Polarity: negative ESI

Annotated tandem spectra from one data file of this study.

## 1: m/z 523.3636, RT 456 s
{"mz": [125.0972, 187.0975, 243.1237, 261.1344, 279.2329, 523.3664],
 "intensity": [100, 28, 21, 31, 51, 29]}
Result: The ion is C30H51O7-. Estimated probability 0.99.
Assigned peaks: 125.0972: C8H13O-; 187.0975: C9H15O4-; 243.1237: C12H19O5-; 261.1344: C12H21O6-; 279.2329: C18H31O2-; 523.3664: precursor

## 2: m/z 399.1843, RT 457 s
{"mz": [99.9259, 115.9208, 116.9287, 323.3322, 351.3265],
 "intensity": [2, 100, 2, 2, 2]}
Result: Unknown.

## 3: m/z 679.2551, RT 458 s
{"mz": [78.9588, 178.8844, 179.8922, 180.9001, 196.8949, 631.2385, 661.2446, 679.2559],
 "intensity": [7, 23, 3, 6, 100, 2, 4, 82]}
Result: No confident match or formula.

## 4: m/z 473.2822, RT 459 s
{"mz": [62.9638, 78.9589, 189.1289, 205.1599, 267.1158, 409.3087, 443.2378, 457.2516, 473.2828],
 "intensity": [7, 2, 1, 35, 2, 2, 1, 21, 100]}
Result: Ion C28H42O4P-, likely [M-H]- of C28H43O4P; structure open. Estimated probability 0.98.
Assigned peaks: 78.9589: O3P-; 205.1599: C14H21O-; 267.1158: C14H20O3P-; 457.2516: C27H38O4P- (loss of CH4); 473.2828: precursor
Structure candidates for C28H43O4P [M-H]-, most likely first: bis(2,4-ditert-butylphenyl) hydrogen phosphate, CC(C)(C)c1ccc(OP(=O)(O)Oc2ccc(C(C)(C)C)cc2C(C)(C)C)c(C(C)(C)C)c1 (0.44); bis(3,5-ditert-butyl-4-hydroxyphenyl)phosphinic acid, CC(C)(C)c1cc(P(=O)(O)c2cc(C(C)(C)C)c(O)c(C(C)(C)C)c2)cc(C(C)(C)C)c1O (0.11); bis(3,5-ditert-butylphenyl) hydrogen phosphate, CC(C)(C)c1cc(OP(=O)(O)Oc2cc(C(C)(C)C)cc(C(C)(C)C)c2)cc(C(C)(C)C)c1 (0.04); something else (0.41)

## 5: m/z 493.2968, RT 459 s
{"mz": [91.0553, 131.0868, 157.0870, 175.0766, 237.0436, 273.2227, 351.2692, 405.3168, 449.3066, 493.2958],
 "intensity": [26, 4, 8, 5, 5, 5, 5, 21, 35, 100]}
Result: Ion C31H41O5-, likely [M-H]- of C31H42O5; structure open. Estimated probability 0.96.
Assigned peaks: 91.0553: C7H7-; 131.0868: C10H11-; 157.0870: C8H13O3-; 175.0766: C11H11O2-; 273.2227: C19H29O-; 351.2692: C25H35O-; 405.3168: C29H41O- (loss of C2O4); 449.3066: C30H41O3- (loss of CO2); 493.2958: precursor

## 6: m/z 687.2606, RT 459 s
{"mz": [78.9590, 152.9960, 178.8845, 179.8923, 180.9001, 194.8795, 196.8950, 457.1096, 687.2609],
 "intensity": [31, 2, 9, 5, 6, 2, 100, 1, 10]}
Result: No annotation.

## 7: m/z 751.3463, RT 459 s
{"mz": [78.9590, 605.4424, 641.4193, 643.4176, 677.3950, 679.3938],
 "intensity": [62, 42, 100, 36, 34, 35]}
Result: Not annotated.

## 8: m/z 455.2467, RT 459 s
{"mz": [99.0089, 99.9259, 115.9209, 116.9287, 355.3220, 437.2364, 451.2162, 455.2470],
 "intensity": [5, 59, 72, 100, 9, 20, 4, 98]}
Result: Unknown.

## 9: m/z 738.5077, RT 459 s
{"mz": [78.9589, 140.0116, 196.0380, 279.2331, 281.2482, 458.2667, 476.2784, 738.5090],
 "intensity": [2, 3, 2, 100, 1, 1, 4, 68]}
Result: Fragments are those of a phosphatidylethanolamine. Mass fits PE 18:2_18:2, C41H74NO8P, as [M-H]-.
Assigned peaks: 279.2331: C18H31O2-; 738.5090: precursor

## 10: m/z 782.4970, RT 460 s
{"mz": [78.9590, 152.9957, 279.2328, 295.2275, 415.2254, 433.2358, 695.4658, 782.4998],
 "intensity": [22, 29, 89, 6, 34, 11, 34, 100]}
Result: PS 18:2_18:2, C42H74NO10P, [M-H]-; phosphatidylserine by its class-specific fragments. Double-bond positions are not determined.
Assigned peaks: 78.9590: O3P-; 152.9957: C3H6O5P-; 279.2328: C18H31O2-; 295.2275: C18H31O3-; 415.2254: C21H36O6P-; 433.2358: C21H38O7P-; 695.4658: C39H68O8P- (loss of C3H5NO2); 782.4998: precursor

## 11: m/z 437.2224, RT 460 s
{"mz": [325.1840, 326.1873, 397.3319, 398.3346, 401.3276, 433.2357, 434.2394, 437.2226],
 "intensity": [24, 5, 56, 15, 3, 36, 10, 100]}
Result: Unknown.

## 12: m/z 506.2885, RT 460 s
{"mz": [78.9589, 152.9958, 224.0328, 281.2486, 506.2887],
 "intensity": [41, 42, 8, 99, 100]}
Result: Ion C24H45NO8P-, likely [M-H]- of C24H46NO8P; structure open. Class: Glycerophospholipids. Estimated probability 0.99.
Assigned peaks: 78.9589: O3P-; 152.9958: C3H6O5P-; 224.0328: C6H11NO6P-; 281.2486: C18H33O2-; 506.2887: precursor
Structure candidates for C24H46NO8P [M-H]-, most likely first: CCCCCCCCC=CCCCCCCCC(=O)OCC(O)COP(=O)(O)OCCNC=O (in silico) (0.13); CCCCCCCCC=CCCCCCCCC(=O)OCC(C)OP(=O)(O)OCC(N)C(=O)O (0.06); something else (0.81)

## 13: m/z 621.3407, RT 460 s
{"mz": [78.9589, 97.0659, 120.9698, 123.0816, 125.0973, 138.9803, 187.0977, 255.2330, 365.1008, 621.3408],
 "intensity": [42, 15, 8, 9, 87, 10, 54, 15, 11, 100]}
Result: Ion C30H54O11P-, likely [M-H]- of C30H55O11P; structure open. Class: Glycerophospholipids. Estimated probability 0.98.
Assigned peaks: 78.9589: O3P-; 97.0659: C6H9O-; 120.9698: C2H2O4P-; 123.0816: C8H11O-; 125.0973: C8H13O-; 138.9803: C2H4O5P-; 187.0977: C9H15O4-; 255.2330: C16H31O2-; 365.1008: C14H22O9P-; 621.3408: precursor

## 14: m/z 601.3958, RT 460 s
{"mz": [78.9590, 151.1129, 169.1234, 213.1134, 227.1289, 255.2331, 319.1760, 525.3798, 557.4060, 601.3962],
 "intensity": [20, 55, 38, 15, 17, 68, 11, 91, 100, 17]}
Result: Ion C32H57O10-, likely [M-H]- of C32H58O10; structure open. Estimated probability 0.74.
Assigned peaks: 151.1129: C10H15O-; 169.1234: C10H17O2-; 213.1134: C11H17O4-; 227.1289: C12H19O4-; 255.2331: C16H31O2-; 319.1760: C15H27O7-; 525.3798: C30H53O7- (loss of C2H4O3); 557.4060: C31H57O8- (loss of CO2); 601.3962: precursor

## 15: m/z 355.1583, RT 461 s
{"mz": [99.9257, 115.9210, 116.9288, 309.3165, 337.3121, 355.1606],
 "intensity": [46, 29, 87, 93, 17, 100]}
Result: Unknown.

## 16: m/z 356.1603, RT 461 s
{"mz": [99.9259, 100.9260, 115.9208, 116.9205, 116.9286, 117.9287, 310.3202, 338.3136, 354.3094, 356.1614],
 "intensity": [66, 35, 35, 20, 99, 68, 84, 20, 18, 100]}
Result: Unknown.

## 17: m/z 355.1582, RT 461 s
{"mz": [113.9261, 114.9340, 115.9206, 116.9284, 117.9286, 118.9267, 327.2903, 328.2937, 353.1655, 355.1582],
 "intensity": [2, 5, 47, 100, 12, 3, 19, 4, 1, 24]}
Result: No annotation.

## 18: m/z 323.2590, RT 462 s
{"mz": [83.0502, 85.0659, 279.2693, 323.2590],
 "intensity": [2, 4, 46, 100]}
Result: Ion C20H35O3-, likely [M-H]- of C20H36O3; structure open. Estimated probability 0.99.
Assigned peaks: 85.0659: C5H9O-; 279.2693: C19H35O- (loss of CO2); 323.2590: precursor

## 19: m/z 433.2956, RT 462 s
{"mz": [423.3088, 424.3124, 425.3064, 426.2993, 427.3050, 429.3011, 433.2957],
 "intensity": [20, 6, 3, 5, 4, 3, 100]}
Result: No confident match or formula.

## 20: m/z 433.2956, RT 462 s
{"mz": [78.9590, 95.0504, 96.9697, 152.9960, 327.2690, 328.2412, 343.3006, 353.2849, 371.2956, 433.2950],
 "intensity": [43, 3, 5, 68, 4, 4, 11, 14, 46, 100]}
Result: Unassigned.
